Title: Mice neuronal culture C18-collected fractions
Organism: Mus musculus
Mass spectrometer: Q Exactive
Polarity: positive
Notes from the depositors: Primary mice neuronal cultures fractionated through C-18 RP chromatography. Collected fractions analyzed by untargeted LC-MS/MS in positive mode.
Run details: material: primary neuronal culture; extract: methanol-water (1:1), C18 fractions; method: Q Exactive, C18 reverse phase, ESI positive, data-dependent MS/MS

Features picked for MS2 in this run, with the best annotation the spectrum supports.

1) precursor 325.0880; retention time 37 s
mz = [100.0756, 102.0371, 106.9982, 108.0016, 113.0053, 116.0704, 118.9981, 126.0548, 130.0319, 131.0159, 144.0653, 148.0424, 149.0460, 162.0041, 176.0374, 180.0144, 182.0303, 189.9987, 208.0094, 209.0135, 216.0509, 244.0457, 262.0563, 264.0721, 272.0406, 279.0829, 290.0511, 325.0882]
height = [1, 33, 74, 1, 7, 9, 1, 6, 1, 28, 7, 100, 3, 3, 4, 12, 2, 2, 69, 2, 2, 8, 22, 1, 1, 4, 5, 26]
assignment = ["", "C4H8NS+", "", "", "C5H5OS+", "C5H10NO2+", "", "C6H8NO2+", "", "C5H7O2S+", "C6H10NO3+", "C5H10NO2S+", "", "", "C6H10NO3S+", "C5H10NO2S2+", "", "", "C6H10NO3S2+", "", "", "C10H14NO2S2+ (loss of CH7NO3)", "C10H16NO3S2+ (loss of CH5NO2)", "", "", "C10H19N2O3S2+ (loss of CH2O2)", "C11H16NO4S2+ (loss of H2O + NH3)", "C11H21N2O5S2+ precursor"]
Call: C11H21N2O5S2+; most likely C11H20N2O5S2 as [M+H]+. No structure assigned. Likely class: Carboxylic acids and derivatives.
Chance of each structure for C11H20N2O5S2 [M+H]+: CC(C)(SSC(C)(C)C(NC=O)C(=O)O)C(N)C(=O)O (in silico): 20% | none of these: 80%

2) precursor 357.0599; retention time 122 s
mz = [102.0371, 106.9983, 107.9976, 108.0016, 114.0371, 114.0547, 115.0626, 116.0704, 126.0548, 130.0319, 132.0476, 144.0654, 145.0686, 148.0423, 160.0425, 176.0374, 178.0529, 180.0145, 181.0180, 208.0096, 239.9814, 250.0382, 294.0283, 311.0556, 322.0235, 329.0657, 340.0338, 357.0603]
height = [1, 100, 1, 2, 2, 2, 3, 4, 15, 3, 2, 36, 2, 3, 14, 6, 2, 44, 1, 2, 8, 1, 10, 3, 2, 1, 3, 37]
assignment = ["", "", "", "", "", "", "", "C5H10NO2+", "C6H8NO2+", "", "", "C6H10NO3+", "", "", "C6H10NO2S+", "C6H10NO3S+", "", "C5H10NO2S2+", "", "", "C6H10NO3S3+", "", "C10H16NO3S3+ (loss of CH5NO2)", "", "", "", "", "C11H21N2O5S3+ precursor"]
Call: C11H21N2O5S3+; most likely C11H20N2O5S3 as [M+H]+. No structure assigned. Likely class: Carboxylic acids and derivatives.
Chance of each structure for C11H20N2O5S3 [M+H]+: CC(C)(SSSC(C)(C)C(NC=O)C(=O)O)C(N)C(=O)O (in silico): 21% | none of these: 79%

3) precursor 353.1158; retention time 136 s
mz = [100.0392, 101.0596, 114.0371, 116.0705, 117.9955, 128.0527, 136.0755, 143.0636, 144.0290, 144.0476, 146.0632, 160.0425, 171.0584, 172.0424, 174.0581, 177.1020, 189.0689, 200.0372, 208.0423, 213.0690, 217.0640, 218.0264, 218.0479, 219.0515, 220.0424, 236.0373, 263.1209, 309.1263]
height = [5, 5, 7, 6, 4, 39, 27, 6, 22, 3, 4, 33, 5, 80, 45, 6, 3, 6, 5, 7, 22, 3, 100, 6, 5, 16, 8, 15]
assignment = ["C4H6NO2+", "C5H9O2+", "C5H8NS+", "C5H10NO2+", "", "C6H10NS+", "C8H10NO+", "C6H11N2S+", "C5H6NO4+", "", "C6H12NOS+", "C6H10NO2S+", "C7H11N2OS+", "C7H10NO2S+", "C7H12NO2S+", "C10H13N2O+", "", "C8H10NO3S+", "C10H10NO2S+", "C9H13N2O2S+", "C8H13N2O3S+", "", "C8H12NO4S+", "", "C11H10NO2S+", "C11H10NO3S+", "C14H19N2OS+ (loss of C2H2O4)", "C15H21N2O3S+ (loss of CO2)"]
Call: C16H21N2O5S+; most likely C16H20N2O5S as [M+H]+. No structure assigned.
Chance of each structure for C16H20N2O5S [M+H]+: Benzylpenicilloic acid, CC1(C)SC(C(NC(=O)Cc2ccccc2)C(=O)O)NC1C(=O)O: 43% | CC1(C)C(C(=O)O)N2C(=O)C(NC(=O)Cc3ccccc3)C2[SH]1O: 10% | CC(C)(S)C(NC=C(NC(=O)Cc1ccccc1)C(=O)O)C(=O)O: 3% | none of these: 44%

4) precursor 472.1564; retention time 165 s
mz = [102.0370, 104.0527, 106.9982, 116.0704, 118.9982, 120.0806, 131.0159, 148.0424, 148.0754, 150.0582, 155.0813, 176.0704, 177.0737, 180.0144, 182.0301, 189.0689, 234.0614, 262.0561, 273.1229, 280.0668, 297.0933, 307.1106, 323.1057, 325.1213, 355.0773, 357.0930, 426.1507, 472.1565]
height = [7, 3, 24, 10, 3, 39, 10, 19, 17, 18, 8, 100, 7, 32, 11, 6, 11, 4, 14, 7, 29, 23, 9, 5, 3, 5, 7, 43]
assignment = ["C4H8NS+", "", "", "C5H10NO2+", "", "C8H10N+", "C5H7O2S+", "C5H10NO2S+", "C9H10NO+", "C5H12NO2S+", "C7H11N2O2+", "C10H10NO2+", "", "C5H10NO2S2+", "C5H12NO2S2+", "", "C9H16NO2S2+", "C10H16NO3S2+", "C15H17N2O3+", "C10H18NO4S2+", "", "C15H19N2O3S+", "C15H19N2O4S+", "C15H21N2O4S+", "", "C15H21N2O4S2+", "C19H28N3O4S2+ (loss of CH2O2)", "C20H30N3O6S2+ precursor"]
Call: C20H30N3O6S2+; most likely C20H29N3O6S2 as [M+H]+. No structure assigned. Likely class: Carboxylic acids and derivatives.

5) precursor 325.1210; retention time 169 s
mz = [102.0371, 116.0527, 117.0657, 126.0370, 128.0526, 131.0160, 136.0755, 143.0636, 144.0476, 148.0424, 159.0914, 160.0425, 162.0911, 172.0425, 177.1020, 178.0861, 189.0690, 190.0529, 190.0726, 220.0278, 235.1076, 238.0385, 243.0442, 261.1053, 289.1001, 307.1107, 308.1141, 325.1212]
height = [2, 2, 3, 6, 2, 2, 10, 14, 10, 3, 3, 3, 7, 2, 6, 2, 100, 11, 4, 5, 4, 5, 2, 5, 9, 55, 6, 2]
assignment = ["", "", "", "C6H8NS+", "", "", "C8H10NO+", "C6H11N2S+", "C6H10NOS+", "", "", "", "C10H12NO+", "", "C10H13N2O+", "", "C7H13N2O2S+", "C7H12NO3S+", "", "", "C12H15N2O3+ (loss of C3H6OS)", "", "", "C14H17N2OS+ (loss of CH2O2 + H2O)", "C15H17N2O2S+ (loss of 2 H2O)", "C15H19N2O3S+ (loss of H2O)", "", "C15H21N2O4S+ precursor"]
Call: C15H21N2O4S+; most likely C15H20N2O4S as [M+H]+. No structure assigned. Likely class: Carboxylic acids and derivatives.
Chance of each structure for C15H20N2O4S [M+H]+: CC1(CO)SC(CNC(=O)Cc2ccccc2)NC1C(=O)O (in silico): 14% | none of these: 86%

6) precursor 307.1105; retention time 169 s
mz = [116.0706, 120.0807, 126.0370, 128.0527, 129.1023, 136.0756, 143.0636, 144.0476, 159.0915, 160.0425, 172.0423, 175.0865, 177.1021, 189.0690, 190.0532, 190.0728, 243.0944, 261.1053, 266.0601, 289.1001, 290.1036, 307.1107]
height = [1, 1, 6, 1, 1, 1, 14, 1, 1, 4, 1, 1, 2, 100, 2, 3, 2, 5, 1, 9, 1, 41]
assignment = ["", "", "C6H8NS+", "", "", "", "C6H11N2S+", "", "", "", "", "", "", "C7H13N2O2S+", "", "", "", "C14H17N2OS+ (loss of CH2O2)", "", "C15H17N2O2S+ (loss of H2O)", "", "C15H19N2O3S+ precursor"]
Call: Ion formula probably C15H19N2O3S+. Co-elutes with 5, which gives this ion as a fragment: possibly formed in the source.

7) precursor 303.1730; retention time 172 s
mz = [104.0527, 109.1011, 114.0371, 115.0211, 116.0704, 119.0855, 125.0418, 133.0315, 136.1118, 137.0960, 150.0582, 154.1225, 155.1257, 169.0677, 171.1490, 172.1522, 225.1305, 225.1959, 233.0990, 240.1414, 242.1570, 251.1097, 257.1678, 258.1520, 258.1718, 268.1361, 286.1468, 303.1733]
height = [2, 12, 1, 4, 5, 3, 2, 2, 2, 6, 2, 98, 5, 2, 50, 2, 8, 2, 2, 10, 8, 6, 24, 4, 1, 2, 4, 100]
assignment = ["", "C8H13+", "", "", "C5H10NO2+", "", "", "", "", "C9H13O+", "", "C9H16NO+", "", "", "C9H19N2O+", "", "C13H21OS+ (loss of CH6N2O2)", "", "", "C13H22NOS+ (loss of CH5NO2)", "C13H24NOS+ (loss of CH3NO2)", "", "C13H25N2OS+ (loss of CH2O2)", "C13H24NO2S+ (loss of CH3NO)", "", "", "", "C14H27N2O3S+ precursor"]
Call: C14H27N2O3S+; most likely C14H26N2O3S as [M+H]+. No structure assigned. Likely class: Carboxylic acids and derivatives.

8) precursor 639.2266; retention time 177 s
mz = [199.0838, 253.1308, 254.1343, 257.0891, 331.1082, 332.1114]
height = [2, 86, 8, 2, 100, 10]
assignment = ["", "C14H18N2NaO+", "", "", "", ""]
Call: Composition C30H40N4NaO6S2+; not identified further. Another ion of the same compound would help confirm this.

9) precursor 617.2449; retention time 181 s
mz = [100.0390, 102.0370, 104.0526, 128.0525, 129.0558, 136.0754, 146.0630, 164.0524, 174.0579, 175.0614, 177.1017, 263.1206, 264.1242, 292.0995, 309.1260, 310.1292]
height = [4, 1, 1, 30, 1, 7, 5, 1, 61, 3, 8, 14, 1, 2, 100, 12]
assignment = ["C4H6NO2+", "", "", "C6H10NS+", "", "C8H10NO+", "C6H12NOS+", "", "C7H12NO2S+", "", "C10H13N2O+", "C14H19N2OS+", "", "", "", ""]
Call: Composition C30H41N4O6S2+; not identified further. Likely class: Carboxylic acids and derivatives.

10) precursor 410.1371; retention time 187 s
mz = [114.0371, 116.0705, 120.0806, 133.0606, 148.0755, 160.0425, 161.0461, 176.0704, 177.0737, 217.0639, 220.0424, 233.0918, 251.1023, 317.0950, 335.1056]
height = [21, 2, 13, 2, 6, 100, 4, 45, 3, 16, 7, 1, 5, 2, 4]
assignment = ["C5H8NS+", "", "C8H10N+", "", "C9H10NO+", "C6H10NO2S+", "", "C10H10NO2+", "", "", "C11H10NO2S+", "", "C12H15N2O4+", "", "C16H19N2O4S+ (loss of C2H5NO2)"]
Call: C18H24N3O6S+; most likely C18H23N3O6S as [M+H]+. No structure assigned. Likely class: Carboxylic acids and derivatives.
Chance of each structure for C18H23N3O6S [M+H]+: CC1(C)SC(C(NC(=O)Cc2ccccc2)C(=O)NCC(=O)O)NC1C(=O)O (in silico): 22% | none of these: 78%

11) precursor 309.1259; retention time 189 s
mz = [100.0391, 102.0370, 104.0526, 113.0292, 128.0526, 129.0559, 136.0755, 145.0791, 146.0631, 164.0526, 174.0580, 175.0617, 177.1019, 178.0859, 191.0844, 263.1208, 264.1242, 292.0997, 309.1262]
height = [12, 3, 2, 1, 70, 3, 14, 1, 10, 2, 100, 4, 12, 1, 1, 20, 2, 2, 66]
assignment = ["C4H6NO2+", "", "", "", "C6H10NS+", "", "C8H10NO+", "", "C6H12NOS+", "", "C7H12NO2S+", "", "C10H13N2O+", "", "", "C14H19N2OS+ (loss of CH2O2)", "", "", "C15H21N2O3S+ precursor"]
Call: Composition C15H21N2O3S+; not identified further. Likely class: Carboxylic acids and derivatives.

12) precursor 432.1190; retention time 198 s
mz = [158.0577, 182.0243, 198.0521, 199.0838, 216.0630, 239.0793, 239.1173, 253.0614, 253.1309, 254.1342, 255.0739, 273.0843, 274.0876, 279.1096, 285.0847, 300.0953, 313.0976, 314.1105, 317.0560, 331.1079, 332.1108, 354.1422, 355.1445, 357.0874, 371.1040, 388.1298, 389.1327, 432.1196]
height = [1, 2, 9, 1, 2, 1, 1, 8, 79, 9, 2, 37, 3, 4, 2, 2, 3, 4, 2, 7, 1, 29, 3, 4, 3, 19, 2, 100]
assignment = ["", "", "C10H9NNaO2+", "", "", "", "", "", "C14H18N2NaO+", "", "", "C12H14N2NaO4+", "", "C15H16N2NaO2+", "", "", "", "C14H17N3NaO4+", "", "C15H20N2NaO3S+", "", "C17H21N3NaO4+ (loss of CH2O2S)", "", "C16H18N2NaO4S+ (loss of C2H5NO2)", "", "C17H23N3NaO4S+ (loss of CO2)", "", "C18H23N3NaO6S+ precursor"]
Call: C18H23N3NaO6S+; most likely C18H23N3O6S as [M+Na]+. No structure assigned. Likely class: Carboxylic acids and derivatives.
Chance of each structure for C18H23N3O6S [M+Na]+: CC1(C)SC(C(NC(=O)Cc2ccccc2)C(=O)NCC(=O)O)NC1C(=O)O (in silico): 15% | none of these: 85%

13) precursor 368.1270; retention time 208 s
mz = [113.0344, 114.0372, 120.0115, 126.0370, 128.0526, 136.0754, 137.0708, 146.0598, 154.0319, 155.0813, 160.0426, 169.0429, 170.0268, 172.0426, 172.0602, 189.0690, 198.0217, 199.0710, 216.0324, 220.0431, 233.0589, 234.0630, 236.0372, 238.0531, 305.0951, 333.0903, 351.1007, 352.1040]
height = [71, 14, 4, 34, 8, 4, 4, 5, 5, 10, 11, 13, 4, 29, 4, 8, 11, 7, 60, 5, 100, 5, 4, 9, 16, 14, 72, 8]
assignment = ["C4H5N2O2+", "", "", "C6H8NS+", "C6H10NS+", "", "C7H9N2O+", "C9H8NO+", "C7H8NOS+", "C7H11N2O2+", "C6H10NO2S+", "C7H9N2OS+", "C7H8NO2S+", "C7H10NO2S+", "", "", "C8H8NO3S+", "C8H11N2O4+", "C8H10NO4S+", "C11H10NO2S+", "C8H13N2O4S+", "", "C11H10NO3S+", "C11H12NO3S+", "C15H17N2O3S+ (loss of CH5NO2)", "C16H17N2O4S+ (loss of H2O + NH3)", "C16H19N2O5S+ (loss of NH3)", ""]
Call: Composition C16H22N3O5S+; not identified further.

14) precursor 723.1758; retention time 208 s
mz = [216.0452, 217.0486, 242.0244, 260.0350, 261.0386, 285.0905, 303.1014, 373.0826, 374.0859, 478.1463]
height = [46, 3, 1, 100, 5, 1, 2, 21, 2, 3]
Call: C32H36N4NaO10S2+; most likely C16H18N2O5S as [2M+Na]+. No structure assigned. Another ion of the same compound would help confirm this.

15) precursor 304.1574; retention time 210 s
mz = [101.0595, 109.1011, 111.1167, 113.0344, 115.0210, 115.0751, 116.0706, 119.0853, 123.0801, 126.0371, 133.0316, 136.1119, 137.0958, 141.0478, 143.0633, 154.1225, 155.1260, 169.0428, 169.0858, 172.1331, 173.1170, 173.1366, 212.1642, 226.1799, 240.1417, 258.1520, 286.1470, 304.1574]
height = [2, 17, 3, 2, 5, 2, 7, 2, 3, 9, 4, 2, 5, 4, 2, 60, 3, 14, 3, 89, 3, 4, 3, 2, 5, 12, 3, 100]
assignment = ["", "C8H13+", "", "", "C5H7OS+", "", "C5H10NO2+", "", "", "C6H8NS+", "C5H9O2S+", "", "C9H13O+", "", "", "C9H16NO+", "", "", "", "C9H18NO2+", "", "", "", "", "C13H22NOS+ (loss of CH2O2 + H2O)", "C13H24NO2S+ (loss of CH2O2)", "", "C14H26NO4S+ precursor"]
Call: C14H26NO4S+; most likely C14H25NO4S as [M+H]+. No structure assigned.
Chance of each structure for C14H25NO4S [M+H]+: CC1(C)SC(CCCCCCCC(=O)O)NC1C(=O)O (in silico): 12% | none of these: 88%

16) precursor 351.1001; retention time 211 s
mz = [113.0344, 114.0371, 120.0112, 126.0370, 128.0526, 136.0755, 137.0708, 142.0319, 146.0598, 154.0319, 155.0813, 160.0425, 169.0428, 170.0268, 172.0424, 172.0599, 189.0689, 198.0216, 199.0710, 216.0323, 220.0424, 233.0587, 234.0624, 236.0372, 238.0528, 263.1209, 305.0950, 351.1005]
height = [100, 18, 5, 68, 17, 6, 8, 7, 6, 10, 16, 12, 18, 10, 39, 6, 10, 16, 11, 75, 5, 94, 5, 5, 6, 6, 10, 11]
assignment = ["C4H5N2O2+", "", "C3H6NO2S+", "C6H8NS+", "C6H10NS+", "C8H10NO+", "C7H9N2O+", "C6H8NOS+", "C9H8NO+", "C7H8NOS+", "C7H11N2O2+", "C6H10NO2S+", "C7H9N2OS+", "C7H8NO2S+", "C7H10NO2S+", "C7H10NO4+", "", "C8H8NO3S+", "C8H11N2O4+", "C8H10NO4S+", "C11H10NO2S+", "C8H13N2O4S+", "", "C11H10NO3S+", "C11H12NO3S+", "C14H19N2OS+ (loss of C2O4)", "C15H17N2O3S+ (loss of CH2O2)", "C16H19N2O5S+ precursor"]
Call: C16H19N2O5S+; most likely C16H18N2O5S as [M+H]+. No structure assigned.
Chance of each structure for C16H18N2O5S [M+H]+: CC1(C)SC(=C(NC(=O)Cc2ccccc2)C(=O)O)NC1C(=O)O: 11% | CC1=C(C(=O)O)NC(C(NC(=O)Cc2ccccc2)C(=O)O)SC1 (in silico): 3% | none of these: 86%

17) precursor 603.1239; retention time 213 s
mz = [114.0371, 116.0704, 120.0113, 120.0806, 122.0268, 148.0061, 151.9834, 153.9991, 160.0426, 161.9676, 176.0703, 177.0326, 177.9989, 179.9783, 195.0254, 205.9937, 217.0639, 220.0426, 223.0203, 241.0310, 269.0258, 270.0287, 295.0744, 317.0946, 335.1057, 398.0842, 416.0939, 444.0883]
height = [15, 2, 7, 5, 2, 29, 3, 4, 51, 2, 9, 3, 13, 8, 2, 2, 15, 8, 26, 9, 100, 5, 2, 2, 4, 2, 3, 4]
assignment = ["", "", "C3H6NO2S+", "", "", "C4H6NO3S+", "", "", "", "", "C10H10NO2+", "", "", "", "", "", "", "C11H10NO2S+", "", "", "", "", "", "", "", "", "", ""]
Call: Formula C32H19FN6O4S ([M+H]+), rings plus double bonds: 26. No structure assigned.

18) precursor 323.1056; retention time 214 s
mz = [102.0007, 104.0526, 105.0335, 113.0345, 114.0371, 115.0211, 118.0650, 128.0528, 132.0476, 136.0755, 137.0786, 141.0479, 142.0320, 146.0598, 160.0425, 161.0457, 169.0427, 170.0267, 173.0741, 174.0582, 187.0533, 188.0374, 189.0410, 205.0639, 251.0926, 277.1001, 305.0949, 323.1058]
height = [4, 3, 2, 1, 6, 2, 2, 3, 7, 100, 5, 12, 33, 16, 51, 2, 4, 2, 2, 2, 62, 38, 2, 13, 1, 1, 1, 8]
assignment = ["", "", "", "", "C5H8NS+", "", "", "", "C5H10NOS+", "C8H10NO+", "", "C6H9N2S+", "C6H8NOS+", "C9H8NO+", "C6H10NO2S+", "", "C7H9N2OS+", "", "", "", "C7H11N2O2S+", "C7H10NO3S+", "", "C7H13N2O3S+", "", "", "", "C15H19N2O4S+ precursor"]
Call: C15H19N2O4S+; most likely C15H18N2O4S as [M+H]+. No structure assigned.

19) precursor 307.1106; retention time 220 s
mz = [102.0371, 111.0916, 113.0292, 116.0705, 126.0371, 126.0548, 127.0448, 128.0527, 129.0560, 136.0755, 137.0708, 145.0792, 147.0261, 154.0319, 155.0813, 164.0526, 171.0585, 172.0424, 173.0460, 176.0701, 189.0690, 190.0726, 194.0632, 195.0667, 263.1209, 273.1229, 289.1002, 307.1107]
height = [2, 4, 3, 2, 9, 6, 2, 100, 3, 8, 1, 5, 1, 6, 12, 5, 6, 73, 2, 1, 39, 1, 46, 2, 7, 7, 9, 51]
assignment = ["", "", "", "", "C6H8NS+", "C6H8NO2+", "", "C6H10NS+", "", "C8H10NO+", "", "C6H13N2S+", "", "C7H8NOS+", "C7H11N2O2+", "C9H10NS+", "C7H11N2OS+", "C7H10NO2S+", "", "", "C7H13N2O2S+", "", "C10H12NOS+", "", "C14H19N2OS+ (loss of CO2)", "C15H17N2O3+ (loss of H2S)", "C15H17N2O2S+ (loss of H2O)", "C15H19N2O3S+ precursor"]
Call: Composition C15H19N2O3S+; not identified further.

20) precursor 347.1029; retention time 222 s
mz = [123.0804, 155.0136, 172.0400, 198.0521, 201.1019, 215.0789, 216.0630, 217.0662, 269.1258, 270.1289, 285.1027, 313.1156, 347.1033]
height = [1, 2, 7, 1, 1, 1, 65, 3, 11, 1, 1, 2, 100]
assignment = ["", "", "", "", "", "", "C10H11NNaO3+", "", "C14H18N2NaO2+ (loss of CH2O2S)", "", "", "", "C15H20N2NaO4S+ precursor"]
Call: C15H20N2NaO4S+; most likely C15H20N2O4S as [M+Na]+. No structure assigned. Likely class: Carboxylic acids and derivatives.

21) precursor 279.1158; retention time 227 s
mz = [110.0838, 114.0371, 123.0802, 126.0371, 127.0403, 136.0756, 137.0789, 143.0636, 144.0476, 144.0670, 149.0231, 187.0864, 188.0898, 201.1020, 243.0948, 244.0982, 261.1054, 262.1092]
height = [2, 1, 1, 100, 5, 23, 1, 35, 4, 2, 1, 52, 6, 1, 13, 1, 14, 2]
assignment = ["", "", "", "C6H8NS+", "", "C8H10NO+", "", "C6H11N2S+", "", "", "", "C11H11N2O+ (loss of C3H8OS)", "", "", "C14H15N2S+ (loss of 2 H2O)", "", "C14H17N2OS+ (loss of H2O)", ""]
Call: Ion formula probably C14H19N2O2S+.

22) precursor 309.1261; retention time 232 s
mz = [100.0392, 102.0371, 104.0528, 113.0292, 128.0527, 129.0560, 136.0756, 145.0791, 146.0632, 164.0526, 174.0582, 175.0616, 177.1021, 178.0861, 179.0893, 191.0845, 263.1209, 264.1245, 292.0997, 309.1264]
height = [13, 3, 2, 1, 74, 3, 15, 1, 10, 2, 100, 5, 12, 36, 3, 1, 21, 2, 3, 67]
assignment = ["C4H6NO2+", "", "", "", "C6H10NS+", "", "C8H10NO+", "", "C6H12NOS+", "", "C7H12NO2S+", "", "C10H13N2O+", "C10H12NO2+", "", "", "C14H19N2OS+ (loss of CH2O2)", "", "", "C15H21N2O3S+ precursor"]
Call: Composition C15H21N2O3S+; not identified further. Likely class: Carboxylic acids and derivatives.
